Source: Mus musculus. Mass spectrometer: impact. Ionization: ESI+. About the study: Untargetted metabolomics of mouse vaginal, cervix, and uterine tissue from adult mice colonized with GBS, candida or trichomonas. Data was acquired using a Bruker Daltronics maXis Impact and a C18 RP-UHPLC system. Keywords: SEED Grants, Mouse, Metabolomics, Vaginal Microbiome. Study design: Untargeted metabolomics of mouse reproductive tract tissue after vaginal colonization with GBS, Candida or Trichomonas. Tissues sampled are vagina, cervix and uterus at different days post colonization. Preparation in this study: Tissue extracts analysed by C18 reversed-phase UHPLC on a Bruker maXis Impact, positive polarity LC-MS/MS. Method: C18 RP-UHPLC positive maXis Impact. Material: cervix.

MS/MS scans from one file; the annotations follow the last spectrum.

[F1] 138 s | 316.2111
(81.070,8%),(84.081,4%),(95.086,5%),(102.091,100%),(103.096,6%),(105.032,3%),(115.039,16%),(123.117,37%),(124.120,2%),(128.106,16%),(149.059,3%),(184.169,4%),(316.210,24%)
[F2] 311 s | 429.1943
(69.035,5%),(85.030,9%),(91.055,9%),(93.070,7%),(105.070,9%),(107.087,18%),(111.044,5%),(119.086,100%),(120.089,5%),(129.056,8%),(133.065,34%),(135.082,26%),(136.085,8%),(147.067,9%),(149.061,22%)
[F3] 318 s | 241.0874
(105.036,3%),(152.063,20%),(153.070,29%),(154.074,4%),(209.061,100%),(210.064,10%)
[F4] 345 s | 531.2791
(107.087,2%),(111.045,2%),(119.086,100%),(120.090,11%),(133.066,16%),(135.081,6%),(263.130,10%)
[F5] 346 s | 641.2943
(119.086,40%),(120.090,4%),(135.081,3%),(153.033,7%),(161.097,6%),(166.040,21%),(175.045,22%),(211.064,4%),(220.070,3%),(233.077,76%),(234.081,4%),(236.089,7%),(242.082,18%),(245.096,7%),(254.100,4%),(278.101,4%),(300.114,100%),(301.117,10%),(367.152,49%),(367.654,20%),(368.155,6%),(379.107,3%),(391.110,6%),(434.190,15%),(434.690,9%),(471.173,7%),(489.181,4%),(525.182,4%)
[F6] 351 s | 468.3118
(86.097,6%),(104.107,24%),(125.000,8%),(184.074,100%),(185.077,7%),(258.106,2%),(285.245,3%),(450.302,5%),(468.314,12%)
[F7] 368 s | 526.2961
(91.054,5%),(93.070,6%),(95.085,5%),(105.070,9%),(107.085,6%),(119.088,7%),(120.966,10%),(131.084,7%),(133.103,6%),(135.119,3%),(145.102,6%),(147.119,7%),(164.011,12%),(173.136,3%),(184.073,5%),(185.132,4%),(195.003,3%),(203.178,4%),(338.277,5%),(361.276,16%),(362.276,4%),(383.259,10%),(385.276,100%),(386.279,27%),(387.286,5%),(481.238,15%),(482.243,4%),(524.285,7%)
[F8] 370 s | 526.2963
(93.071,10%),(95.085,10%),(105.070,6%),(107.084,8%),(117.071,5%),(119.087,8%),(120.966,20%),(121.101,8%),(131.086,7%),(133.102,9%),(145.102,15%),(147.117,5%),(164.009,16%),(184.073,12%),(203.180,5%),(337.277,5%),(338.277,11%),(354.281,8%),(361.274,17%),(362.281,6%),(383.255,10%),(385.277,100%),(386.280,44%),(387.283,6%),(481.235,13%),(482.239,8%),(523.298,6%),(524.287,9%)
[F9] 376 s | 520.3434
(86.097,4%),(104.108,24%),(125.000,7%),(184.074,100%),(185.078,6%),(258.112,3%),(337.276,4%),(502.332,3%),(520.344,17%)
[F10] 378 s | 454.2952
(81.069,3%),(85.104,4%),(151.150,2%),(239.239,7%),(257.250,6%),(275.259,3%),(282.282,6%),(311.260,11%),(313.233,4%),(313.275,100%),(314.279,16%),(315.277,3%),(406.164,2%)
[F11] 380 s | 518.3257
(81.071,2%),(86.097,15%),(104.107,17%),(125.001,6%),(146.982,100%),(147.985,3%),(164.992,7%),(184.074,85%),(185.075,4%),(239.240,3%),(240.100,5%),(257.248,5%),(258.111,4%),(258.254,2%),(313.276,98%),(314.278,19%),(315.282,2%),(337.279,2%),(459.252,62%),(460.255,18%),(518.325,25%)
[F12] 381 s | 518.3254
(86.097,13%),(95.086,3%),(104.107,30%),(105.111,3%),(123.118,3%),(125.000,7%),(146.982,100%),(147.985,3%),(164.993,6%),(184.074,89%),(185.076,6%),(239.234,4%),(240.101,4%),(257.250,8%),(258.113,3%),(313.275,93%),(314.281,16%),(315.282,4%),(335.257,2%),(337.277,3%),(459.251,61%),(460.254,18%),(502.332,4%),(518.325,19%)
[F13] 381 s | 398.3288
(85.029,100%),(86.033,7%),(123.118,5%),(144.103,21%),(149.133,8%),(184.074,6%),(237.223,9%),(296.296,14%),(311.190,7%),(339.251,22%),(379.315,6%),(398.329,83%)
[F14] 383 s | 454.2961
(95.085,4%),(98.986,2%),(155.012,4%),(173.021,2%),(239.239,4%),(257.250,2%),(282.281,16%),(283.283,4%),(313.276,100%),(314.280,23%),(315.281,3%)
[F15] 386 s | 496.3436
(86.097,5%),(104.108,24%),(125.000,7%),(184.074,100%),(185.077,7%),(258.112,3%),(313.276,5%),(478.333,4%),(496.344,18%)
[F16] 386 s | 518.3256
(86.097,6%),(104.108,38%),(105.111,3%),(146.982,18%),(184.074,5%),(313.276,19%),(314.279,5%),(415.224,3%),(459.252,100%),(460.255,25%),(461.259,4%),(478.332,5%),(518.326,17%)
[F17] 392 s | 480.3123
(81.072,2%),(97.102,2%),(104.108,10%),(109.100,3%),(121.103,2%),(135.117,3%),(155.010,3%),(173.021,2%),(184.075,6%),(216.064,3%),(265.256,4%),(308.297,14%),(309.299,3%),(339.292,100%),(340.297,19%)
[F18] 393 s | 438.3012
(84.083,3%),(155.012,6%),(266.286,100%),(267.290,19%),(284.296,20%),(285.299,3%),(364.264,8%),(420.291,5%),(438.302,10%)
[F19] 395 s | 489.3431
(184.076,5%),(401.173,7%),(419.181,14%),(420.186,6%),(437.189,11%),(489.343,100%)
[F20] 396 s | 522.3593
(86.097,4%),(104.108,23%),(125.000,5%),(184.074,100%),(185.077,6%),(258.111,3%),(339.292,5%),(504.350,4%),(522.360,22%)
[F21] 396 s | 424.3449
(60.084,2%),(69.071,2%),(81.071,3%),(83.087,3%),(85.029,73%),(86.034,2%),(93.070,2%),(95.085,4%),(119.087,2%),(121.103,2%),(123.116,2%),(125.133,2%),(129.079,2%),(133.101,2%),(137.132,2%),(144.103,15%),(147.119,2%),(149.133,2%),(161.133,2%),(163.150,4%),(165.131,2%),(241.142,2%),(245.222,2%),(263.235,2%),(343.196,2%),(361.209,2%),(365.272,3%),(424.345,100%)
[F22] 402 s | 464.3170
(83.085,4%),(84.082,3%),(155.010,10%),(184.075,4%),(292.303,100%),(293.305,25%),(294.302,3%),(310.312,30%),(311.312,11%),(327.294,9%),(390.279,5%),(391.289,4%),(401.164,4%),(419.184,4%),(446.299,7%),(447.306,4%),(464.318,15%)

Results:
F1 (316.2111): C16H30NO5+; most likely C16H29NO5 as [M+H]+. No structure assigned.
Structure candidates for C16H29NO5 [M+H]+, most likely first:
  0.11 COC(=O)CCC(=O)OCCN1C(C)(C)CC(O)CC1(C)C
  0.03 CC1(C)CC(OC(=O)CCCC(=O)O)CC(C)(C)N1CCO (in silico)
  0.03 COC(=O)CCC(=O)OC1CC(C)(C)N(CCO)C(C)(C)C1 (in silico)
  0.83 something else
Peak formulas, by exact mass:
  m/z 81.070 C6H9+
  m/z 84.081 C5H10N+
  m/z 95.086 C7H11+
  m/z 102.091 C5H12NO+
  m/z 115.039 C5H7O3+
  m/z 123.117 C9H15+
  m/z 316.210 C16H30NO5+ (precursor)
F2 (429.1943): The ion is C24H29O7+. (p = 0.94).
Peak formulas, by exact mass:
  m/z 91.055 C7H7+
  m/z 93.070 C7H9+
  m/z 105.070 C8H9+
  m/z 107.087 C8H11+
  m/z 111.044 C6H7O2+
  m/z 119.086 C9H11+
  m/z 129.056 C6H9O3+
  m/z 133.065 C9H9O+
  m/z 135.082 C9H11O+
  m/z 147.067 C6H11O4+
  m/z 149.061 C9H9O2+
F3 (241.0874): [M+H]+ of Methyl 2-benzoylbenzoate (C15H12O3); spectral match. COC(=O)c1ccccc1C(=O)c1ccccc1.
Peak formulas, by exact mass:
  m/z 152.063 C12H8+•
  m/z 153.070 C12H9+ (C3H4O3 lost)
  m/z 209.061 C14H9O2+ (CH4O lost)
F4 (531.2791): Not annotated.
F5 (641.2943): Unknown.
F6 (468.3118): [M+H]+ of LPC 14:0, C22H46NO7P (rule-based lipid annotation).
Peak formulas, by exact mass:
  m/z 86.097 C5H12N+
  m/z 104.107 C5H14NO+
  m/z 125.000 C2H6O4P+
  m/z 450.302 C22H45NO6P+ (H2O lost)
  m/z 468.314 C22H47NO7P+ (precursor)
F7 (526.2961): Fragments are those of a lysophosphatidylethanolamine. Mass fits LPE 22:6, C27H44NO7P, as [M+H]+. The chain is known only by its carbons and double bonds.
Peak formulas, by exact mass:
  m/z 91.054 C7H7+
  m/z 93.070 C7H9+
  m/z 95.085 C7H11+
  m/z 105.070 C8H9+
  m/z 107.085 C8H11+
  m/z 145.102 C11H13+
  m/z 164.011 C4H7NO4P+
  m/z 361.276 C23H37O3+
  m/z 385.276 C25H37O3+
  m/z 481.238 C25H38O7P+ (C2H7N lost)
F8 (526.2963): The ion is C27H45NO7P+. (p = 0.99).
Peak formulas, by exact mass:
  m/z 93.071 C7H9+
  m/z 95.085 C7H11+
  m/z 105.070 C8H9+
  m/z 117.071 C9H9+
  m/z 119.087 C9H11+
  m/z 121.101 C9H13+
  m/z 131.086 C10H11+
  m/z 133.102 C10H13+
  m/z 145.102 C11H13+
  m/z 147.117 C11H15+
  m/z 203.180 C15H23+
  m/z 354.281 C24H36NO+
  m/z 361.274 C23H37O3+
  m/z 362.281 C19H41NO3P+
  m/z 383.255 C18H40O6P+
  m/z 385.277 C25H37O3+
  m/z 481.235 C25H38O7P+ (C2H7N lost)
F9 (520.3434): Lipid: LPC 18:2 (C26H50NO7P, [M+H]+). Double-bond position and branching are not determined.
Peak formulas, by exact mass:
  m/z 86.097 C5H12N+
  m/z 104.108 C5H14NO+
  m/z 125.000 C2H6O4P+
  m/z 520.344 C26H51NO7P+ (precursor)
F10 (454.2952): Level 3: LPE 16:0 | C21H44NO7P | [M+H]+.
Peak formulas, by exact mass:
  m/z 239.239 C16H31O+
  m/z 257.250 C16H33O2+
  m/z 311.260 C19H35O3+
  m/z 313.275 C19H37O3+
F11 (518.3257): Tentative: LPC 16:0 (C24H50NO7P, [M+Na]+). The spectrum gives chain length, not branching or attachment site.
Peak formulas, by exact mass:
  m/z 86.097 C5H12N+
  m/z 104.107 C5H14NO+
  m/z 146.982 C2H5NaO4P+
  m/z 313.276 C19H37O3+
  m/z 459.252 C21H41NaO7P+ (C3H9N lost)
  m/z 518.325 C24H50NNaO7P+ (precursor)
F12 (518.3254): Level 3: C24H50NO7P | [M+Na]+ | LPC 16:0 or isomer.
Peak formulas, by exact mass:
  m/z 86.097 C5H12N+
  m/z 95.086 C7H11+
  m/z 104.107 C5H14NO+
  m/z 123.118 C9H15+
  m/z 146.982 C2H5NaO4P+
  m/z 313.275 C19H37O3+
  m/z 459.251 C21H41NaO7P+ (C3H9N lost)
  m/z 518.325 C24H50NNaO7P+ (precursor)
F13 (398.3288): The ion is C23H44NO4+. Class: Fatty Acyls. (p = 1.00).
Peak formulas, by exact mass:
  m/z 85.029 C4H5O2+
  m/z 144.103 C7H14NO2+
  m/z 149.133 C11H17+
  m/z 237.223 C16H29O+
  m/z 296.296 C19H38NO+
  m/z 398.329 C23H44NO4+ (precursor)
F14 (454.2961): LPE 16:0, C21H44NO7P, [M+H]+; lysophosphatidylethanolamine by its class-specific fragments.
Peak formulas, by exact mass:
  m/z 155.012 C3H8O5P+
  m/z 239.239 C16H31O+
  m/z 282.281 C18H36NO+
  m/z 313.276 C19H37O3+
F15 (496.3436): lysophosphatidylcholine; LPC 16:0; C24H50NO7P; [M+H]+.
Peak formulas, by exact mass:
  m/z 86.097 C5H12N+
  m/z 104.108 C5H14NO+
  m/z 125.000 C2H6O4P+
  m/z 313.276 C19H37O3+
  m/z 496.344 C24H51NO7P+ (precursor)
F16 (518.3256): C24H50NO7P, [M+Na]+: LPC 16:0 or an isomer (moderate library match). The spectrum gives chain length, not branching or attachment site.
Peak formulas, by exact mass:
  m/z 86.097 C5H12N+
  m/z 104.108 C5H14NO+
  m/z 146.982 C2H5NaO4P+
  m/z 313.276 C19H37O3+
  m/z 415.224 C19H37NaO6P+
  m/z 459.252 C21H41NaO7P+ (C3H9N lost)
F17 (480.3123): The ion is C23H47NO7P+. (p = 1.00).
Peak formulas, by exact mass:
  m/z 104.108 C5H14NO+
  m/z 308.297 C20H38NO+
  m/z 339.292 C21H39O3+
F18 (438.3012): LPE O-16:1, C21H44NO6P, [M+H]+ (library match). The chain is known only by its carbons and double bonds.
Peak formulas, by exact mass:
  m/z 155.012 C3H8O5P+
  m/z 266.286 C18H36N+
  m/z 284.296 C18H38NO+
  m/z 420.291 C21H43NO5P+ (H2O lost)
  m/z 438.302 C21H45NO6P+ (precursor)
F19 (489.3431): Unknown.
F20 (522.3593): LPC 18:1, C26H52NO7P, [M+H]+; lysophosphatidylcholine by its class-specific fragments. The chain is known only by its carbons and double bonds.
Peak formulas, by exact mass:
  m/z 104.108 C5H14NO+
  m/z 125.000 C2H6O4P+
  m/z 339.292 C21H39O3+
  m/z 504.350 C26H51NO6P+ (H2O lost)
  m/z 522.360 C26H53NO7P+ (precursor)
F21 (424.3449): CAR 18:2, C25H45NO4, [M+H]+; acylcarnitine by its class-specific fragments.
Peak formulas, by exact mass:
  m/z 81.071 C6H9+
  m/z 83.087 C6H11+
  m/z 85.029 C4H5O2+
  m/z 95.085 C7H11+
  m/z 144.103 C7H14NO2+
  m/z 163.150 C12H19+
  m/z 365.272 C22H37O4+ (C3H9N lost)
  m/z 424.345 C25H46NO4+ (precursor)
F22 (464.3170): C23H47NO6P+; most likely C23H46NO6P as [M+H]+. No structure assigned. (p = 0.98).
Structure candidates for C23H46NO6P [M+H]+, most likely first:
  0.14 CCCCCC=CCC=CCCCCCCCCNCCOP(=O)(O)OCC(O)CO (in silico)
  0.86 something else
Peak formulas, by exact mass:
  m/z 83.085 C6H11+
  m/z 155.010 C3H8O5P+
  m/z 292.303 C20H38N+
  m/z 310.312 C20H40NO+
  m/z 390.279 C20H41NO4P+ (C3H6O2 lost)
  m/z 464.318 C23H47NO6P+ (precursor)
